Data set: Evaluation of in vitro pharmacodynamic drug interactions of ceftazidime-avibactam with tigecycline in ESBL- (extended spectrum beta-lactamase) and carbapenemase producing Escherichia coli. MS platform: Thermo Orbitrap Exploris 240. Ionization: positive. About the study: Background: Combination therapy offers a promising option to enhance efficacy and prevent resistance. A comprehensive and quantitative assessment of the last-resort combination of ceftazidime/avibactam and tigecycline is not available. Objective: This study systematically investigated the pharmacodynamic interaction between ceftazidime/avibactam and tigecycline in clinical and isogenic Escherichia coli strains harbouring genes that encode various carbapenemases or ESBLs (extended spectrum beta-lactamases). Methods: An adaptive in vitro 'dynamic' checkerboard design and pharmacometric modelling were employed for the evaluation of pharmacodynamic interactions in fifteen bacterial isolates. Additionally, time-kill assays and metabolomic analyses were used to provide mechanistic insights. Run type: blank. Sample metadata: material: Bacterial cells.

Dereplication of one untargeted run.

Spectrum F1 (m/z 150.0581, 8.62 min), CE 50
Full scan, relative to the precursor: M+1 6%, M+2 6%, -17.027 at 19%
56.0494 100 C3H6N+ loss of C2H6O2S
61.0106 77 C2H5S+ loss of C3H7NO2
76.0990 16
102.0548 25 C4H8NO2+ loss of CH4S
104.0527 33 C4H10NS+ loss of CH2O2
122.0969 37
133.0312 29 C5H9O2S+ loss of NH3
-> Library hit: Methionine; C5H11NO2S; [M+H]+; O=C(O)C(N)CCSC. Class: Organic acids and derivatives / Carboxylic acids and derivatives.

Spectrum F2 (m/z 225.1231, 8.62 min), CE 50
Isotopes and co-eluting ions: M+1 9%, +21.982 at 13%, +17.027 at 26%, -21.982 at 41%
58.0650 48 C3H8N+ loss of C8H9NO3
69.0703 33 C5H9+ loss of C6H8N2O3
84.0445 100 C4H6NO+ loss of C7H11NO2
86.0965 87 C5H12N+ loss of C6H5NO3
151.1227 34 C9H15N2+ loss of C2H2O3
-> The ion is C11H17N2O3+. Confidence 0.99.

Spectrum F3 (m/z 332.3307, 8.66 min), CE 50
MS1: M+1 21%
58.0650 40 C3H8N+
91.0541 100 C7H7+
240.2685 23 C16H34N+ loss of C7H8
332.3309 48 precursor
-> Benzyl-dimethyl-tetradecylammonium, CCCCCCCCCCCCCC[N+](C)(C)Cc1ccccc1 or a close isomer (C23H42N, [M]+). Class: Benzene and substituted derivatives. Confidence 0.97.
Structure candidates for C23H42N [M]+, most likely first: Benzyl-dimethyl-tetradecylammonium, CCCCCCCCCCCCCC[N+](C)(C)Cc1ccccc1: 97% | other: 3%

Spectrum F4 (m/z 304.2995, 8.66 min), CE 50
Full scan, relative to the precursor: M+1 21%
58.0650 36 C3H8N+
91.0541 100 C7H7+
212.2371 23 C14H30N+ loss of C7H8
304.3002 30 precursor
-> Benzododecinium, CCCCCCCCCCCC[N+](C)(C)Cc1ccccc1 or a close isomer (C21H38N, [M]+). Class: Benzene and substituted derivatives. Confidence 0.97.
Structure candidates for C21H38N [M]+, most likely first: Benzododecinium, CCCCCCCCCCCC[N+](C)(C)Cc1ccccc1: 97% | other: 3%

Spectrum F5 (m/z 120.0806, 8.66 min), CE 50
56.0495 22 C3H6N+ loss of C5H4
57.9865 5
74.0602 18
93.0698 7 C7H9+ loss of HCN
95.0511 5
103.0541 45 C8H7+ loss of NH3
120.0805 100 precursor
-> The ion is C8H10N+. Possibly formed in the source. Confidence 1.00.

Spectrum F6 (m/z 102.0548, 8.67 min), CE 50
43.0542 50 C3H7+ loss of CHNO2
56.0493 100 C3H6N+ loss of CH2O2
60.0807 93
-> The ion is C4H8NO2+. Possibly formed in the source. Confidence 0.99.

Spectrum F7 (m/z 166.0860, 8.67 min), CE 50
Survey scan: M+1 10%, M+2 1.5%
78.1105 4
79.0541 3
93.0698 4
103.0541 16 C8H7+ loss of CH5NO2
120.0806 100 C8H10N+ phenylalanine immonium
166.0861 4 precursor
-> Phenylalanine, NC(Cc1ccccc1)C(=O)O; C9H11NO2, [M+H]+. No standard was run. Class: Carboxylic acids and derivatives. Confidence 0.95.
Structure candidates for C9H11NO2 [M+H]+, most likely first: Phenylalanine, NC(Cc1ccccc1)C(=O)O: 95% | other: 5%

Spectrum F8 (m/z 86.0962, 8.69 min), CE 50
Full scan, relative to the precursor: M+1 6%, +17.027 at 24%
41.0384 6 C3H5+ loss of C2H7N
43.0542 3 C3H7+ loss of C2H5N
44.0493 25 C2H6N+ loss of C3H6
56.9083 3
58.0649 7 C3H8N+ loss of C2H4
69.0697 10 C5H9+ loss of NH3
86.0964 100 precursor
-> The ion is C5H12N+. Confidence 1.00.

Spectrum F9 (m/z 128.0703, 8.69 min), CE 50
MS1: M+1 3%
55.0544 40 C4H7+ loss of C2H3NO2
62.8840 29
82.0653 100 C5H8N+ loss of CH2O2
86.0600 34 C4H8NO+ loss of C2H2O
100.0757 82 C5H10NO+ loss of CO
128.0706 48 precursor
-> C6H10NO2+; most likely C6H9NO2 as [M+H]+. No structure assigned. Confidence 0.76.

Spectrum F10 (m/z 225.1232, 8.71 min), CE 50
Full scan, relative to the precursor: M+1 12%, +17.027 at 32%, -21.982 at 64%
58.0650 57 C3H8N+ loss of C8H9NO3
84.0444 100 C4H6NO+ loss of C7H11NO2
86.0964 74 C5H12N+ loss of C6H5NO3
210.1165 34
-> The ion is C11H17N2O3+. Confidence 0.98.

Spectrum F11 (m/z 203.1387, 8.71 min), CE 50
58.0652 26 C3H8N+ loss of C6H11NO3
84.0808 50 C5H10N+ loss of C4H9NO3
92.9955 15
112.1122 100 C7H14N+ loss of C2H5NO3
129.1391 42 C7H17N2+ loss of C2H2O3
-> The ion is C9H19N2O3+. Confidence 0.99.

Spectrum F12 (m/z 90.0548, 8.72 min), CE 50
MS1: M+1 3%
44.0494 100 C2H6N+ loss of CH2O2
52.9097 11
72.0809 15
82.0902 10
-> C3H8NO2+; most likely C3H7NO2 as [M+H]+. No structure assigned. Class: Carboxylic acids and derivatives. Confidence 0.98.
Structure candidates for C3H7NO2 [M+H]+, most likely first: Alanine, CC(N)C(=O)O: 21% | Sarcosine, CNCC(=O)O: 6% | beta-Alanine, NCCC(=O)O: 5% | other: 68%

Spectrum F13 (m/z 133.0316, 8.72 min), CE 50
61.0106 100 C2H5S+ loss of C3H4O2
69.0746 23
87.0263 92 C4H7S+ loss of CH2O2
87.0999 40
-> The ion is C5H9O2S+. Confidence 0.99.

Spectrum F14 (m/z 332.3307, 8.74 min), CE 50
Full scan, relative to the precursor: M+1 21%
58.0651 39 C3H8N+
91.0542 100 C7H7+
240.2686 27 C16H34N+ loss of C7H8
332.3310 48 precursor
-> The ion is C23H42N+. Class: Benzene and substituted derivatives. Confidence 1.00.

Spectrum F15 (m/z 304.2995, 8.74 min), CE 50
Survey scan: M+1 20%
58.0650 40 C3H8N+
91.0541 100 C7H7+
212.2371 21 C14H30N+ loss of C7H8
304.2997 37 precursor
-> Benzododecinium, CCCCCCCCCCCC[N+](C)(C)Cc1ccccc1 or a close isomer (C21H38N, [M]+). Class: Benzene and substituted derivatives. Confidence 0.97.
Structure candidates for C21H38N [M]+, most likely first: Benzododecinium, CCCCCCCCCCCC[N+](C)(C)Cc1ccccc1: 97% | other: 3%

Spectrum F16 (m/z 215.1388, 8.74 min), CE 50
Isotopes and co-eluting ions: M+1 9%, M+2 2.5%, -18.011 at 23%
52.9971 5
70.0651 100 C4H8N+ loss of C6H11NO3
98.9417 6
187.1230 8
-> The ion is C10H19N2O3+. Class: Carboxylic acids and derivatives. Confidence 0.91.

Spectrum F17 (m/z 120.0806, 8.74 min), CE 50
56.0495 22 C3H6N+ loss of C5H4
74.0599 26
93.0700 7 C7H9+ loss of HCN
102.0547 9
103.0542 45 C8H7+ loss of NH3
120.0807 100 precursor
-> The ion is C8H10N+. Possibly formed in the source. Confidence 1.00.

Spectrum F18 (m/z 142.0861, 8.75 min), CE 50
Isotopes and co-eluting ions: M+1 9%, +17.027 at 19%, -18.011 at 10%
52.9036 28
70.0653 100 C4H8N+ loss of C3H4O2
76.8788 29
96.0812 41 C6H10N+ loss of CH2O2
142.0861 67 precursor
-> The ion is C7H12NO2+. Confidence 0.99.

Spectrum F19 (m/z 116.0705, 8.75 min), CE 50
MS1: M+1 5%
70.0650 100 C4H8N+ loss of CH2O2
116.0705 22 precursor
-> The ion is C5H10NO2+. Possibly formed in the source. Confidence 0.97.

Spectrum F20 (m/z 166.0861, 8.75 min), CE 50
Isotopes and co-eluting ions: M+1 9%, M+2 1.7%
93.0701 3
103.0543 13 C8H7+ loss of CH5NO2
120.0807 100 C8H10N+ phenylalanine immonium
129.1481 3
-> Phenylalanine, NC(Cc1ccccc1)C(=O)O; C9H11NO2, [M+H]+. No standard was run. Class: Carboxylic acids and derivatives. Confidence 0.94.
Structure candidates for C9H11NO2 [M+H]+, most likely first: Phenylalanine, NC(Cc1ccccc1)C(=O)O: 94% | other: 6%

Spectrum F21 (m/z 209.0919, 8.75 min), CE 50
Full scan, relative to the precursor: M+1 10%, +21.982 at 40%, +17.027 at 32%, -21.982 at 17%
70.0651 100 C4H8N+ loss of C6H5NO3
84.0446 83 C4H6NO+ loss of C6H7NO2
133.9503 30
181.0985 40
191.8120 27
-> The ion is C10H13N2O3+. Confidence 0.94.

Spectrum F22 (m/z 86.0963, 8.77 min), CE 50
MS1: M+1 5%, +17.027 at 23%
41.0384 6 C3H5+ loss of C2H7N
43.0541 8 C3H7+ loss of C2H5N
44.0494 23 C2H6N+ loss of C3H6
58.0651 8 C3H8N+ loss of C2H4
69.0697 12 C5H9+ loss of NH3
86.0963 100 precursor
-> The ion is C5H12N+. Confidence 1.00.

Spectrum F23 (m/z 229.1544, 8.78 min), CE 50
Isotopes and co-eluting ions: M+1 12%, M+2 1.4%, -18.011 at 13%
51.9659 3
70.0650 100 C4H8N+ loss of C7H13NO3
84.0805 4 C5H10N+ loss of C6H11NO3
137.9240 3
198.0084 3
-> The ion is C11H21N2O3+. Confidence 0.97.

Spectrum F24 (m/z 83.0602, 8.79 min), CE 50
42.0337 25 C2H4N+ loss of C2H3N
45.0642 7
55.0093 8
83.0602 100 precursor
-> The ion is C4H7N2+. Confidence 0.98.

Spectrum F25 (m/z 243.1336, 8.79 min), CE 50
70.0651 37 C4H8N+ loss of C7H11NO4
80.0307 38
84.0807 100 C5H10N+ loss of C6H9NO4
98.0962 55 C6H12N+ loss of C5H7NO4
121.8616 33
226.2531 55
-> The ion is C11H19N2O4+. Confidence 0.98.

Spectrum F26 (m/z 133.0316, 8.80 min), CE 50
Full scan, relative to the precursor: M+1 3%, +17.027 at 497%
44.9793 44 CHS+ loss of C4H8O2
46.0620 30
61.0105 84 C2H5S+ loss of C3H4O2
87.0266 100 C4H7S+ loss of CH2O2
87.1000 36
105.8973 28
-> The ion is C5H9O2S+. Confidence 1.00.
Structure candidates for C5H8O2S [M+H]+, most likely first: 3-methylsulfanyloxolan-2-one, CSC1CCOC1=O: 18% | other: 82%

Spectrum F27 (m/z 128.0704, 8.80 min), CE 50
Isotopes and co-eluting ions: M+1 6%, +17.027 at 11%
55.0543 44 C4H7+ loss of C2H3NO2
70.0648 21 C4H8N+ loss of C2H2O2
82.0648 100 C5H8N+ loss of CH2O2
85.0048 19
100.0753 47 C5H10NO+ loss of CO
128.0707 30 precursor
-> C6H10NO2+; most likely C6H9NO2 as [M+H]+. No structure assigned. Confidence 0.74.

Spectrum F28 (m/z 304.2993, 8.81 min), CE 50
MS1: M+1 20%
58.0650 34 C3H8N+
91.0541 100 C7H7+
212.2371 21 C14H30N+ loss of C7H8
304.3001 30 precursor
-> Benzododecinium, CCCCCCCCCCCC[N+](C)(C)Cc1ccccc1 or a close isomer (C21H38N, [M]+). Class: Benzene and substituted derivatives. Confidence 0.97.
Structure candidates for C21H38N [M]+, most likely first: Benzododecinium, CCCCCCCCCCCC[N+](C)(C)Cc1ccccc1: 97% | other: 3%

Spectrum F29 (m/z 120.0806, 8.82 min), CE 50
56.0494 18 C3H6N+ loss of C5H4
74.0600 21
91.0543 5 C7H7+ loss of CH3N
93.0698 9 C7H9+ loss of HCN
102.0552 5
103.0541 57 C8H7+ loss of NH3
120.0805 100 precursor
-> The ion is C8H10N+. Possibly formed in the source. Confidence 1.00.

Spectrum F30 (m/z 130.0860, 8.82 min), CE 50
57.0695 15 C4H9+ loss of C2H3NO2
74.0963 10 C4H12N+ loss of C2O2
84.0443 76 C4H6NO+ loss of C2H6O
84.0806 100 C5H10N+ loss of CH2O2
130.0865 26 precursor
-> C6H12NO2+; most likely C6H11NO2 as [M+H]+. No structure assigned. Confidence 0.92.
Structure candidates for C6H11NO2 [M+H]+, most likely first: Pipecolic acid, O=C(O)C1CCCCN1: 20% | cycloleucine, NC1(C(=O)O)CCCC1: 4% | 2-imino-3-methylpentanoic acid, CCC(C)C(=N)C(=O)O: 4% | N-(2-methylpropyl)-2-oxoacetamide, CC(C)CNC(=O)C=O: 3% | other: 69%

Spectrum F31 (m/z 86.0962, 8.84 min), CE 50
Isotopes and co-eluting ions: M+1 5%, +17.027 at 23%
41.0385 8 C3H5+ loss of C2H7N
43.0541 7 C3H7+ loss of C2H5N
44.0494 27 C2H6N+ loss of C3H6
53.0045 2
58.0651 6 C3H8N+ loss of C2H4
58.9262 3
69.0698 12 C5H9+ loss of NH3
86.0963 100 precursor
-> The ion is C5H12N+. Confidence 1.00.

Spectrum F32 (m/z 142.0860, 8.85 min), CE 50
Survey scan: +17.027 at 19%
42.9304 31
70.0650 100 C4H8N+ loss of C3H4O2
96.0808 36 C6H10N+ loss of CH2O2
142.0865 84 precursor
-> The ion is C7H12NO2+. Confidence 0.99.

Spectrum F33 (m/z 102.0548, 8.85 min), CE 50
43.0543 24 C3H7+ loss of CHNO2
46.9860 16
56.0494 100 C3H6N+ loss of CH2O2
60.0807 42
74.9139 17
-> The ion is C4H8NO2+. Possibly formed in the source. Confidence 0.98.
